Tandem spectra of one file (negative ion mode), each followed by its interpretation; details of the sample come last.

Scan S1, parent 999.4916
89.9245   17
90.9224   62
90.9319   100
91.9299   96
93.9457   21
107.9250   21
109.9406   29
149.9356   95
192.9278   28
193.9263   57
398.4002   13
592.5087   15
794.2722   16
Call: No confident match or formula. Observed at 6.4 min. Collision energy 40.

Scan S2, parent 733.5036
69.0257   1
78.9574   20
86.0635   1
96.9677   2
140.1164   1
152.9947   16 C3H6O5P-
155.0053   2
171.0054   4
241.2177   41 C15H29O2-
255.2336   7 C16H31O2-
267.2329   18 C17H31O2-
281.2484   100 C18H33O2-
322.3786   2
377.2130   3
469.2530   2
733.5050   69 precursor
Call: PG 15:0_18:1, C39H75O10P, [M-H]-; phosphatidylglycerol (or its isomer BMP) by its class-specific fragments. Observed at 6.3 min. Collision energy 40.

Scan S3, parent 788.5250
59.0123   2
78.9575   25
121.9999   2
140.0108   9 C2H7NO4P-
196.0370   4
241.2185   3
279.2327   61 C18H31O2-
285.2585   4 C21H33-
329.2491   100 C22H33O2-
458.2663   1
476.2784   8 C23H43NO7P-
508.2851   1
728.5204   3
788.5261   26 precursor
Call: PE 18:2_22:5, C45H76NO8P, [M-H]-; phosphatidylethanolamine by its class-specific fragments. Observed at 6.3 min. Collision energy 40.

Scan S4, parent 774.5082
59.0123   7
62.0377   2
78.9574   27
140.0107   11 C2H7NO4P-
196.0375   5 C5H11NO5P-
229.1963   5 C17H25-
267.2328   73 C17H31O2-
279.2321   4 C18H31O2-
280.2375   5
281.2495   12
282.2518   11
283.2432   28 C21H31-
327.2332   100 C22H31O2-
464.2779   17 C22H43NO7P-
498.4657   2
774.5168   43
Call: Head-group and chain ions give phosphatidylethanolamine: PE 17:1_22:6, C44H74NO8P, [M-H]-. Double-bond positions are not determined. Observed at 6.4 min. Collision energy 40.

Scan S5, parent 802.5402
57.8954   5
59.0124   6
78.9576   47
140.0108   11 C2H7NO4P-
221.0074   5
283.2432   30 C21H31-
327.2339   100
492.3115   13 C31H42NO4-
657.5950   7
798.5139   7
802.5391   30 precursor
Call: Ion formula probably C46H77NO8P-. Observed at 6.4 min. Collision energy 40.

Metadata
Organism or sample type: Mus musculus
Acquired on: Thermo Q Exactive Plus Orbitrap
Treatment: transverse aortic constriction
Method: negative ion mode, reversed phase C18
Material: heart
Time: 2 weeks post-surgery
Genotype: Fgf21 floxed control (wild type)
Sample metadata: sample source: Heart
Project: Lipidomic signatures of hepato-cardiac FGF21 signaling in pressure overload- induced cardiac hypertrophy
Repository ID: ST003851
